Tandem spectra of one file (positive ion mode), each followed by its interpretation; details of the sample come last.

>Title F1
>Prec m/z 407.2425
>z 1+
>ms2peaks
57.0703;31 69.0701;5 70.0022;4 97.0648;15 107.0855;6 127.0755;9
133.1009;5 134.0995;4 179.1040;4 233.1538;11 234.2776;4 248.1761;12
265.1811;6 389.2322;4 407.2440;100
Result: Composition C23H35O6+; not identified further. Estimated probability 0.99. Eluted at 456 s.
Peak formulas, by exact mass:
407.2440 precursor
389.2322 C23H33O5+
233.1538 C15H21O2+
133.1009 C10H13+
127.0755 C7H11O2+
107.0855 C8H11+
97.0648 C6H9O+
69.0701 C5H9+
57.0703 C4H9+

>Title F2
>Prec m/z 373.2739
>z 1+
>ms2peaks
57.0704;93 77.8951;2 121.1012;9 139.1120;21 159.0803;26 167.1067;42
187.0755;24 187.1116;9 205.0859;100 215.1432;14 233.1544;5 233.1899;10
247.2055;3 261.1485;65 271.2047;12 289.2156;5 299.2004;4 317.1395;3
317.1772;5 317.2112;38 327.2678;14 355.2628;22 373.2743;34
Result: Composition C24H37O3+; not identified further. Class: Benzene and substituted derivatives. Estimated probability 0.99. Eluted at 457 s.
Peak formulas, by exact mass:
373.2743 precursor
355.2628 C24H35O2+
327.2678 C23H35O+
317.2112 C20H29O3+
289.2156 C19H29O2+
271.2047 C19H27O+
261.1485 C16H21O3+
233.1899 C16H25O+
233.1544 C15H21O2+
215.1432 C15H19O+
205.0859 C12H13O3+
187.1116 C13H15O+
187.0755 C12H11O2+
167.1067 C10H15O2+
159.0803 C11H11O+
139.1120 C9H15O+
121.1012 C9H13+
57.0704 C4H9+

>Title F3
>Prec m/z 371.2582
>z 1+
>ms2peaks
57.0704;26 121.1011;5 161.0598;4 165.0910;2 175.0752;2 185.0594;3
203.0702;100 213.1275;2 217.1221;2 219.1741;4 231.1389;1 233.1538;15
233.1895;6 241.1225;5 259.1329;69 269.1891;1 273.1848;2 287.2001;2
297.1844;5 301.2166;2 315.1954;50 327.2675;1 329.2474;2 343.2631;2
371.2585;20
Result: Composition C24H35O3+; not identified further. Estimated probability 0.99. Eluted at 460 s.
Peak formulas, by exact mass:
371.2585 precursor
315.1954 C20H27O3+
297.1844 C20H25O2+
259.1329 C16H19O3+
241.1225 C16H17O2+
233.1895 C16H25O+
233.1538 C15H21O2+
203.0702 C12H11O3+
161.0598 C10H9O2+
121.1011 C9H13+
57.0704 C4H9+

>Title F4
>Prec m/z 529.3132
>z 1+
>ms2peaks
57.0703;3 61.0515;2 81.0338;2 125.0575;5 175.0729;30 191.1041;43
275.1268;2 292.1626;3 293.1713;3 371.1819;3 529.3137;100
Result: No annotation. Eluted at 462 s.

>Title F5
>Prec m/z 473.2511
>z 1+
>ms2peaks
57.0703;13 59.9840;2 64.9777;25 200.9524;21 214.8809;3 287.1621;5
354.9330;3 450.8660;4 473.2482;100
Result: No annotation. Eluted at 462 s.

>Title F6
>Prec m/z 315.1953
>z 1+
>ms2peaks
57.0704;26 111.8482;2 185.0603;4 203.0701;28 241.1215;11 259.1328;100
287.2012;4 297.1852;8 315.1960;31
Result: Ion formula probably C20H27O3+. Estimated probability 0.68. Eluted at 463 s.
Peak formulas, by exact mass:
315.1960 precursor
297.1852 C20H25O2+
287.2012 C19H27O2+
259.1328 C16H19O3+
241.1215 C16H17O2+
203.0701 C12H11O3+
185.0603 C12H9O2+
57.0704 C4H9+

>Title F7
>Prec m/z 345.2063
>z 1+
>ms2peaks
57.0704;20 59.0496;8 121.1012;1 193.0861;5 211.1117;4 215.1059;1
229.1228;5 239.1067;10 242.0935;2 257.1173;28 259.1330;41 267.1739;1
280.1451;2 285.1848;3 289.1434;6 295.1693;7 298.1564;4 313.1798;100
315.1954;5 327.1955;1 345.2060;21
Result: Composition C21H29O4+; not identified further. Estimated probability 0.99. Eluted at 463 s.
Peak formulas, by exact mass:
345.2060 precursor
315.1954 C20H27O3+
313.1798 C20H25O3+
295.1693 C20H23O2+
289.1434 C17H21O4+
259.1330 C16H19O3+
257.1173 C16H17O3+
229.1228 C15H17O2+
211.1117 C15H15O+
193.0861 C11H13O3+
59.0496 C3H7O+
57.0704 C4H9+

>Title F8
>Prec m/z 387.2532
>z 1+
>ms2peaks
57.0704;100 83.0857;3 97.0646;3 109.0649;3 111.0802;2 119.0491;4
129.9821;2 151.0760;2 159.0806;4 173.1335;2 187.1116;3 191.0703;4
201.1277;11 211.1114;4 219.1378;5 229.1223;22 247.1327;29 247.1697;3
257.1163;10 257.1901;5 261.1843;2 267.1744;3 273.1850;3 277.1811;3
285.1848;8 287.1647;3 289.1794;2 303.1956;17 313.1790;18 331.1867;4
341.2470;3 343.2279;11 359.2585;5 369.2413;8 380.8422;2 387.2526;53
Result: Composition C24H35O4+; not identified further. Estimated probability 1.00. Eluted at 463 s.
Peak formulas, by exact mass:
387.2526 precursor
369.2413 C24H33O3+
359.2585 C23H35O3+
343.2279 C22H31O3+
313.1790 C20H25O3+
303.1956 C19H27O3+
285.1848 C19H25O2+
257.1901 C18H25O+
257.1163 C16H17O3+
247.1327 C15H19O3+
229.1223 C15H17O2+
219.1378 C14H19O2+
201.1277 C14H17O+
57.0704 C4H9+

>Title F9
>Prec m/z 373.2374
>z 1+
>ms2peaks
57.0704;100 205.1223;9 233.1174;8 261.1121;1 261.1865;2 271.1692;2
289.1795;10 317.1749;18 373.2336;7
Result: Composition C23H33O4+; not identified further. Estimated probability 1.00. Eluted at 466 s.
Peak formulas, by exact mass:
373.2336 precursor
317.1749 C19H25O4+
289.1795 C18H25O3+
233.1174 C14H17O3+
205.1223 C13H17O2+
57.0704 C4H9+

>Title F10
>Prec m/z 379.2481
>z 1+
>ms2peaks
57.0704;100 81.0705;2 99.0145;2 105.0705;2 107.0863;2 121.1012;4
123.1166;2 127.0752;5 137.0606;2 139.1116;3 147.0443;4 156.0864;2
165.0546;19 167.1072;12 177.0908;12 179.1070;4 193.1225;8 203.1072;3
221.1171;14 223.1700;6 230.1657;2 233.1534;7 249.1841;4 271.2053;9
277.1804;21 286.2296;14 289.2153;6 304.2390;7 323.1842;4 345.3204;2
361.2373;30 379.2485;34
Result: Composition C22H35O5+; not identified further. Estimated probability 1.00. Eluted at 468 s.
Peak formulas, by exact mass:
379.2485 precursor
361.2373 C22H33O4+
323.1842 C18H27O5+
289.2153 C19H29O2+
286.2296 C20H30O+•
277.1804 C17H25O3+
271.2053 C19H27O+
233.1534 C15H21O2+
223.1700 C14H23O2+
221.1171 C13H17O3+
193.1225 C12H17O2+
179.1070 C11H15O2+
177.0908 C11H13O2+
167.1072 C10H15O2+
165.0546 C9H9O3+
147.0443 C9H7O2+
127.0752 C7H11O2+
121.1012 C9H13+
57.0704 C4H9+

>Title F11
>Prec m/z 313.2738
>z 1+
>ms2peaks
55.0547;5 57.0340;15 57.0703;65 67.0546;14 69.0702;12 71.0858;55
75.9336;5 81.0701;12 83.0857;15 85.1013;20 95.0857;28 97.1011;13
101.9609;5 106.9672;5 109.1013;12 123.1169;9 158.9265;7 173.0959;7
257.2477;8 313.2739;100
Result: Composition C19H37O3+; not identified further. Class: Glycerolipids. Estimated probability 1.00. Eluted at 470 s.
Peak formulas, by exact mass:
313.2739 precursor
257.2477 C16H33O2+
123.1169 C9H15+
109.1013 C8H13+
97.1011 C7H13+
95.0857 C7H11+
85.1013 C6H13+
83.0857 C6H11+
81.0701 C6H9+
71.0858 C5H11+
69.0702 C5H9+
67.0546 C5H7+
57.0703 C4H9+
57.0340 C3H5O+
55.0547 C4H7+

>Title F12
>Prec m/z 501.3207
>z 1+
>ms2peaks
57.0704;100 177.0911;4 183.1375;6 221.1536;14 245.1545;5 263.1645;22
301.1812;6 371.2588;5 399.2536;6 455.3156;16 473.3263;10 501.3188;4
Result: Composition C30H45O6+; not identified further. Estimated probability 0.93. Eluted at 472 s.
Peak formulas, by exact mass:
501.3188 precursor
473.3263 C29H45O5+
455.3156 C29H43O4+
399.2536 C25H35O4+
371.2588 C24H35O3+
263.1645 C16H23O3+
245.1545 C16H21O2+
221.1536 C14H21O2+
183.1375 C11H19O2+
177.0911 C11H13O2+
57.0704 C4H9+

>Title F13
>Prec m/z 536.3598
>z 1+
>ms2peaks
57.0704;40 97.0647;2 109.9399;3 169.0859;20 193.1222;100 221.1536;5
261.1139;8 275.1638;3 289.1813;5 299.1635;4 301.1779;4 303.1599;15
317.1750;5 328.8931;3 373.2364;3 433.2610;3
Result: Unassigned. Eluted at 472 s.

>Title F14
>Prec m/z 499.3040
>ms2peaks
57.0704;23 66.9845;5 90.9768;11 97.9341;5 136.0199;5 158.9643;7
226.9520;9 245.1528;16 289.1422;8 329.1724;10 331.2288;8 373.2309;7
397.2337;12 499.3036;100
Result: Unassigned. Eluted at 473 s.

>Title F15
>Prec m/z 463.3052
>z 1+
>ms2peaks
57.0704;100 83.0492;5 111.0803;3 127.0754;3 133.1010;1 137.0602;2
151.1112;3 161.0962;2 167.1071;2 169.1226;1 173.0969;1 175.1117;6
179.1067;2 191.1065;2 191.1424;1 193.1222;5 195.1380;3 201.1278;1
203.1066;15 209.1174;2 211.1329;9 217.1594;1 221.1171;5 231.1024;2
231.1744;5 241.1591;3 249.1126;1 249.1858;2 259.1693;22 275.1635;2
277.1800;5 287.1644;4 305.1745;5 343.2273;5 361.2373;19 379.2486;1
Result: Composition C27H43O6+; not identified further. This ion alone may not settle the call. Estimated probability 0.95. Eluted at 474 s.
Peak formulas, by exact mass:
361.2373 C22H33O4+
343.2273 C22H31O3+
305.1745 C18H25O4+
287.1644 C18H23O3+
277.1800 C17H25O3+
259.1693 C17H23O2+
231.1744 C16H23O+
221.1171 C13H17O3+
211.1329 C12H19O3+
203.1066 C13H15O2+
193.1222 C12H17O2+
175.1117 C12H15O+
83.0492 C5H7O+
57.0704 C4H9+

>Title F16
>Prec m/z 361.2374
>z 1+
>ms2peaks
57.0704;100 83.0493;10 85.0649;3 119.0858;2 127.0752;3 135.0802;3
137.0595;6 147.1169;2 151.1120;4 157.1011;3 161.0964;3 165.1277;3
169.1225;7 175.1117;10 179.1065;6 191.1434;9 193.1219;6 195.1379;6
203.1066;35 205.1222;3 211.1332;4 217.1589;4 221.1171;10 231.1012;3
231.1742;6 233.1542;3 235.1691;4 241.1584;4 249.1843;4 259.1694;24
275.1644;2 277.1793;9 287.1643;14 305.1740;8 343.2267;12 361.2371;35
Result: Composition C22H33O4+; not identified further. Estimated probability 1.00. Eluted at 475 s.
Peak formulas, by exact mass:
361.2371 precursor
343.2267 C22H31O3+
305.1740 C18H25O4+
287.1643 C18H23O3+
277.1793 C17H25O3+
259.1694 C17H23O2+
241.1584 C17H21O+
231.1742 C16H23O+
221.1171 C13H17O3+
211.1332 C12H19O3+
203.1066 C13H15O2+
195.1379 C12H19O2+
193.1219 C12H17O2+
191.1434 C13H19O+
179.1065 C11H15O2+
175.1117 C12H15O+
169.1225 C10H17O2+
151.1120 C10H15O+
137.0595 C8H9O2+
83.0493 C5H7O+
57.0704 C4H9+

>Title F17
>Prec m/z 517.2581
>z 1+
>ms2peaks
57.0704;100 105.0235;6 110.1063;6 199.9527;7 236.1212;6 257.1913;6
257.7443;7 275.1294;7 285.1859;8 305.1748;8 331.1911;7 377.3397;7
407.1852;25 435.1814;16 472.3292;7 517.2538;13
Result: Not annotated. Eluted at 478 s.

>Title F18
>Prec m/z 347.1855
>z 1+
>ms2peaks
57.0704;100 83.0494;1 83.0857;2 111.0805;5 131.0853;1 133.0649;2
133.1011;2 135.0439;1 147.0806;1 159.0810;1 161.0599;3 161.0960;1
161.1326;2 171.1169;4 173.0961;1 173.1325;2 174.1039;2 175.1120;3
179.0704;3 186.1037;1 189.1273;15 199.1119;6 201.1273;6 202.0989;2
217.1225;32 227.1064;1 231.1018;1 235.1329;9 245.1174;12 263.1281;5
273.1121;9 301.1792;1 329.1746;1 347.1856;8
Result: Composition C20H27O5+; not identified further. Estimated probability 1.00. Eluted at 478 s.
Peak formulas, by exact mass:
347.1856 precursor
273.1121 C16H17O4+
263.1281 C15H19O4+
245.1174 C15H17O3+
235.1329 C14H19O3+
217.1225 C14H17O2+
201.1273 C14H17O+
199.1119 C14H15O+
189.1273 C13H17O+
111.0805 C7H11O+
57.0704 C4H9+

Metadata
Source given for the study: environmental samples
Mass spectrometer: Q Exactive
Method: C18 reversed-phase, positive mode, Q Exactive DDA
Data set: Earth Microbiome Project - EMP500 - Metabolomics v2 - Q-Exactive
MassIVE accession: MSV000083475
